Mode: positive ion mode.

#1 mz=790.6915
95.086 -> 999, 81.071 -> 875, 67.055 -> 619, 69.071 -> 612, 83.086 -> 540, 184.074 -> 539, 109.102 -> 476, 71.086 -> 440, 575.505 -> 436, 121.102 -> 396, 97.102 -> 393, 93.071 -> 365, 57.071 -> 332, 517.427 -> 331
[M+NH4]+ of TG 46:3, C49H88O6 (rule-based lipid annotation). Retention time: 15.6 min.
Peak assignments: 575.505: C37H67O4+; 517.427: C33H57O4+; 121.102: C9H13+; 109.102: C8H13+; 97.102: C7H13+; 95.086: C7H11+; 93.071: C7H9+; 83.086: C6H11+; 81.071: C6H9+; 71.086: C5H11+; 69.071: C5H9+; 67.055: C5H7+; 57.071: C4H9+

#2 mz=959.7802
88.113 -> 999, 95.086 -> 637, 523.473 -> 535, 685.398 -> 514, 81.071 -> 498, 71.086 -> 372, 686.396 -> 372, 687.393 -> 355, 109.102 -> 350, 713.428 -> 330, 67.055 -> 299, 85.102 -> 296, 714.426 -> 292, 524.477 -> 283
The ion is C61H103N2O6+. Another ion of the same compound would help confirm this. (p = 0.97). Retention time: 15.5 min.
Peak assignments: 109.102: C8H13+; 95.086: C7H11+; 88.113: C5H14N+; 85.102: C6H13+; 81.071: C6H9+; 71.086: C5H11+; 67.055: C5H7+

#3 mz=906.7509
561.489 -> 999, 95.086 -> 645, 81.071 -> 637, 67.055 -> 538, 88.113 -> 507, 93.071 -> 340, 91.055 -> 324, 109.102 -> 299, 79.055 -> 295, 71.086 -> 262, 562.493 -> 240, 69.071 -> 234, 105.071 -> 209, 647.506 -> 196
The ion is C58H100NO6+. Class: Glycerolipids. (p = 0.99). Retention time: 15.7 min.
Peak assignments: 647.506: C43H67O4+; 561.489: C36H65O4+; 109.102: C8H13+; 105.071: C8H9+; 95.086: C7H11+; 93.071: C7H9+; 91.055: C7H7+; 81.071: C6H9+; 79.055: C6H7+; 71.086: C5H11+; 69.071: C5H9+; 67.055: C5H7+

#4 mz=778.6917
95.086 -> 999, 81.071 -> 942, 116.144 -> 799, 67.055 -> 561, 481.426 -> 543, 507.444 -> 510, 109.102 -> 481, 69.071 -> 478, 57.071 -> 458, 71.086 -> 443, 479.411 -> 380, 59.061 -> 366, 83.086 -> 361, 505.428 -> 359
The ion is C48H92NO6+. (p = 0.94). Retention time: 15.6 min.
Peak assignments: 507.444: C32H59O4+; 505.428: C32H57O4+; 481.426: C30H57O4+; 479.411: C30H55O4+; 109.102: C8H13+; 95.086: C7H11+; 83.086: C6H11+; 81.071: C6H9+; 71.086: C5H11+; 69.071: C5H9+; 67.055: C5H7+; 57.071: C4H9+

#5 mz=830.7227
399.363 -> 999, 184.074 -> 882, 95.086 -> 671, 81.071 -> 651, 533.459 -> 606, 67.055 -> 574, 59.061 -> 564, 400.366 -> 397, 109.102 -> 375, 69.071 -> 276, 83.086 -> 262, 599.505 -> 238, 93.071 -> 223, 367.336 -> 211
The ion is best explained as C52H96NO6+. Retention time: 15.7 min.
Peak assignments: 599.505: C39H67O4+; 533.459: C34H61O4+; 399.363: C28H47O+; 367.336: C27H43+; 109.102: C8H13+; 95.086: C7H11+; 93.071: C7H9+; 83.086: C6H11+; 81.071: C6H9+; 69.071: C5H9+; 67.055: C5H7+

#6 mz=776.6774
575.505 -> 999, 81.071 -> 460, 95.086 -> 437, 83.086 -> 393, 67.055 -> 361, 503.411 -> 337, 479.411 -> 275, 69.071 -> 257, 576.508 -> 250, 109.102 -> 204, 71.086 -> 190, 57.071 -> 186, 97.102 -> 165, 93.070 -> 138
Lipid: TG 45:3 (C48H86O6, [M+NH4]+). Only the total of carbons and double bonds is known. Retention time: 15.4 min.
Peak assignments: 575.505: C37H67O4+; 503.411: C32H55O4+; 479.411: C30H55O4+; 109.102: C8H13+; 97.102: C7H13+; 95.086: C7H11+; 93.070: C7H9+; 83.086: C6H11+; 81.071: C6H9+; 71.086: C5H11+; 69.071: C5H9+; 67.055: C5H7+; 57.071: C4H9+

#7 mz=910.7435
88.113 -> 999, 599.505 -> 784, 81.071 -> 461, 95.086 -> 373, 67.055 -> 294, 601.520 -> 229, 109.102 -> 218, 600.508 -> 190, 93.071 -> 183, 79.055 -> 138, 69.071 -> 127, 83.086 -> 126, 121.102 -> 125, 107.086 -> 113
The ion is C57H100NO7+. (p = 0.90). Retention time: 15.3 min.
Peak assignments: 601.520: C39H69O4+; 599.505: C39H67O4+; 121.102: C9H13+; 109.102: C8H13+; 107.086: C8H11+; 95.086: C7H11+; 93.071: C7H9+; 83.086: C6H11+; 81.071: C6H9+; 79.055: C6H7+; 69.071: C5H9+; 67.055: C5H7+

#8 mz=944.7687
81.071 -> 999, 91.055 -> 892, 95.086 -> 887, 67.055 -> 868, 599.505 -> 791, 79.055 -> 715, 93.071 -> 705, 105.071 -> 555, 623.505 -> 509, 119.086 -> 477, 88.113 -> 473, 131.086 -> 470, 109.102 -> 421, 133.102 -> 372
The ion is C61H102NO6+. (p = 1.00). Retention time: 15.8 min.
Peak assignments: 623.505: C41H67O4+; 599.505: C39H67O4+; 133.102: C10H13+; 131.086: C10H11+; 119.086: C9H11+; 109.102: C8H13+; 105.071: C8H9+; 95.086: C7H11+; 93.071: C7H9+; 91.055: C7H7+; 81.071: C6H9+; 79.055: C6H7+; 67.055: C5H7+

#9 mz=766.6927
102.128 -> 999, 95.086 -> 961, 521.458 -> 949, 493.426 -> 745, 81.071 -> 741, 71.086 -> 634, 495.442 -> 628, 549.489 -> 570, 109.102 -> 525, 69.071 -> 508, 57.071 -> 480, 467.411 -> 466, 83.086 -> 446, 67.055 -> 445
The ion is C47H92NO6+. Class: Glycerolipids. (p = 0.99). Retention time: 15.7 min.
Peak assignments: 549.489: C35H65O4+; 521.458: C33H61O4+; 495.442: C31H59O4+; 493.426: C31H57O4+; 467.411: C29H55O4+; 109.102: C8H13+; 95.086: C7H11+; 83.086: C6H11+; 81.071: C6H9+; 71.086: C5H11+; 69.071: C5H9+; 67.055: C5H7+; 57.071: C4H9+

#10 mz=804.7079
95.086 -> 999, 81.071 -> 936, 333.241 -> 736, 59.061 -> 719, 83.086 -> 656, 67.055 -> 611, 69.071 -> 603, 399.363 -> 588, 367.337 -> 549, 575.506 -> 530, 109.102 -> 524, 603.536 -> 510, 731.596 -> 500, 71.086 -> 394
Precursor ion composition C50H94NO6+; no structure assigned. Retention time: 15.8 min.
Peak assignments: 603.536: C39H71O4+; 575.506: C37H67O4+; 399.363: C28H47O+; 367.337: C27H43+; 109.102: C8H13+; 95.086: C7H11+; 83.086: C6H11+; 81.071: C6H9+; 71.086: C5H11+; 69.071: C5H9+; 67.055: C5H7+

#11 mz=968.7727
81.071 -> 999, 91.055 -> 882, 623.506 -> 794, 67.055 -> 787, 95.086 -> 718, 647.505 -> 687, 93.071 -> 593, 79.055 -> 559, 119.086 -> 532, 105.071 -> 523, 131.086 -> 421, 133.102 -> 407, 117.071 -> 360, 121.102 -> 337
triacylglycerol; TG 60:12; C63H98O6; [M+NH4]+. Sum composition; the individual chains are not resolved. Retention time: 15.5 min.
Peak assignments: 647.505: C43H67O4+; 623.506: C41H67O4+; 133.102: C10H13+; 131.086: C10H11+; 121.102: C9H13+; 119.086: C9H11+; 117.071: C9H9+; 105.071: C8H9+; 95.086: C7H11+; 93.071: C7H9+; 91.055: C7H7+; 81.071: C6H9+; 79.055: C6H7+; 67.055: C5H7+

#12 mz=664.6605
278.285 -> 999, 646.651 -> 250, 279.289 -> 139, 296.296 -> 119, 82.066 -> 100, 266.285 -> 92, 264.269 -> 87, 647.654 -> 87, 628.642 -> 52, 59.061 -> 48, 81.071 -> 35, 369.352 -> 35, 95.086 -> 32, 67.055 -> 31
C43H86NO3+; most likely C43H85NO3 as [M+H]+. No structure assigned. (p = 1.00). Retention time: 15.2 min.
Peak assignments: 646.651: C43H84NO2+ (H2O lost); 628.642: C43H82NO+ (2 H2O lost); 296.296: C19H38NO+; 278.285: C19H36N+; 266.285: C18H36N+; 264.269: C18H34N+; 82.066: C5H8N+

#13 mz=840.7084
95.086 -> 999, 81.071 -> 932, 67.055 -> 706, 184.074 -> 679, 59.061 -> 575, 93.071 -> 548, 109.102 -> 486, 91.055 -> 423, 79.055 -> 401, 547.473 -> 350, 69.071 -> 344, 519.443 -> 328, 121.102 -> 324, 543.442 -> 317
The ion is best explained as C53H94NO6+. Retention time: 15.4 min.
Peak assignments: 547.473: C35H63O4+; 543.442: C35H59O4+; 519.443: C33H59O4+; 121.102: C9H13+; 109.102: C8H13+; 95.086: C7H11+; 93.071: C7H9+; 91.055: C7H7+; 81.071: C6H9+; 79.055: C6H7+; 69.071: C5H9+; 67.055: C5H7+

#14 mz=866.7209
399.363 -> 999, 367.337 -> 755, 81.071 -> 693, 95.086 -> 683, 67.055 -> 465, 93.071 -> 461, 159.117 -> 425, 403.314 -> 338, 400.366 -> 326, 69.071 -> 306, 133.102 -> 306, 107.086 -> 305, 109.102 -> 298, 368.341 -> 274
The ion is C55H96NO6+. (p = 0.93). Retention time: 15.4 min.
Peak assignments: 399.363: C28H47O+; 367.337: C27H43+; 159.117: C12H15+; 133.102: C10H13+; 109.102: C8H13+; 107.086: C8H11+; 95.086: C7H11+; 93.071: C7H9+; 81.071: C6H9+; 69.071: C5H9+; 67.055: C5H7+

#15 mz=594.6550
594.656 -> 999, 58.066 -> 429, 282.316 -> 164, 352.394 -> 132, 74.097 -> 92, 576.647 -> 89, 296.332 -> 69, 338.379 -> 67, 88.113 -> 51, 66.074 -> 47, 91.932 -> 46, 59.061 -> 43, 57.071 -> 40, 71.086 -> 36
The ion is C40H84NO+. (p = 0.94). Retention time: 15.2 min.
Peak assignments: 594.656: C40H84NO+ (precursor); 576.647: C40H82N+ (H2O lost); 352.394: C24H50N+; 338.379: C23H48N+; 296.332: C20H42N+; 282.316: C19H40N+; 88.113: C5H14N+; 74.097: C4H12N+; 71.086: C5H11+; 58.066: C3H8N+; 57.071: C4H9+

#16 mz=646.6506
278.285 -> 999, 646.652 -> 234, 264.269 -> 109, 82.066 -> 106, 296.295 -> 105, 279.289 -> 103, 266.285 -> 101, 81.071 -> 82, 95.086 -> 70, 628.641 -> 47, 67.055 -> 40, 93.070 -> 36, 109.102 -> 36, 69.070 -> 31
The ion is C43H84NO2+. (p = 0.99) Possibly an in-source product of scan 12. Retention time: 15.2 min.
Peak assignments: 646.652: C43H84NO2+ (precursor); 628.641: C43H82NO+ (H2O lost); 296.295: C19H38NO+; 278.285: C19H36N+; 266.285: C18H36N+; 264.269: C18H34N+; 95.086: C7H11+; 82.066: C5H8N+; 81.071: C6H9+; 67.055: C5H7+

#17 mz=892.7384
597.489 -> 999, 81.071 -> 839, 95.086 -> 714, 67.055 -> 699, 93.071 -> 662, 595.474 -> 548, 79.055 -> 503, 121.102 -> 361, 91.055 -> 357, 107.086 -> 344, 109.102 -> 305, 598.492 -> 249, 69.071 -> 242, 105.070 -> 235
Lipid: TG 54:8 (C57H94O6, [M+NH4]+). Retention time: 15.4 min.
Peak assignments: 597.489: C39H65O4+; 595.474: C39H63O4+; 121.102: C9H13+; 109.102: C8H13+; 107.086: C8H11+; 105.070: C8H9+; 95.086: C7H11+; 93.071: C7H9+; 91.055: C7H7+; 81.071: C6H9+; 79.055: C6H7+; 69.071: C5H9+; 67.055: C5H7+

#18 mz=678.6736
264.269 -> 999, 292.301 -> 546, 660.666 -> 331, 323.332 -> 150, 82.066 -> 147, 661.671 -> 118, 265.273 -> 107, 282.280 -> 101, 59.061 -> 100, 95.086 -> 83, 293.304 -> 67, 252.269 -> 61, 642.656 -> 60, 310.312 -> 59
ceramide; Cer 44:1;O2; C44H87NO3; [M+H]+. Retention time: 15.5 min.
Peak assignments: 660.666: C44H86NO2+ (H2O lost); 642.656: C44H84NO+ (2 H2O lost); 323.332: C22H43O+; 310.312: C20H40NO+; 292.301: C20H38N+; 282.280: C18H36NO+; 264.269: C18H34N+; 252.269: C17H34N+; 95.086: C7H11+; 82.066: C5H8N+

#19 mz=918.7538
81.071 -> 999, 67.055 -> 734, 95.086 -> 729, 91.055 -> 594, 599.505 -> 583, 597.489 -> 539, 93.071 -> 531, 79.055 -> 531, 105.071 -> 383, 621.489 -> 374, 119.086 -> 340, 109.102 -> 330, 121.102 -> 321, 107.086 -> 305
triacylglycerol; TG 56:9; C59H96O6; [M+NH4]+. Only the total of carbons and double bonds is known. Retention time: 15.5 min.
Peak assignments: 621.489: C41H65O4+; 599.505: C39H67O4+; 597.489: C39H65O4+; 121.102: C9H13+; 119.086: C9H11+; 109.102: C8H13+; 107.086: C8H11+; 105.071: C8H9+; 95.086: C7H11+; 93.071: C7H9+; 91.055: C7H7+; 81.071: C6H9+; 79.055: C6H7+; 67.055: C5H7+

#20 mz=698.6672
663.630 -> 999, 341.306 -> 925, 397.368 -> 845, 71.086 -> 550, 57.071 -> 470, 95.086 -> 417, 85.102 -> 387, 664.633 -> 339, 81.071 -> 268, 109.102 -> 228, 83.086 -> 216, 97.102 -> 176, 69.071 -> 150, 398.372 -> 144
The ion is C43H88NO5+. (p = 1.00). Retention time: 15.7 min.
Peak assignments: 663.630: C43H83O4+ (H2O + NH3 lost); 397.368: C25H49O3+; 341.306: C21H41O3+; 109.102: C8H13+; 97.102: C7H13+; 95.086: C7H11+; 85.102: C6H13+; 83.086: C6H11+; 81.071: C6H9+; 71.086: C5H11+; 69.071: C5H9+; 57.071: C4H9+

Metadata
Species: Homo sapiens
Instrument: Q-Exactive
Preparation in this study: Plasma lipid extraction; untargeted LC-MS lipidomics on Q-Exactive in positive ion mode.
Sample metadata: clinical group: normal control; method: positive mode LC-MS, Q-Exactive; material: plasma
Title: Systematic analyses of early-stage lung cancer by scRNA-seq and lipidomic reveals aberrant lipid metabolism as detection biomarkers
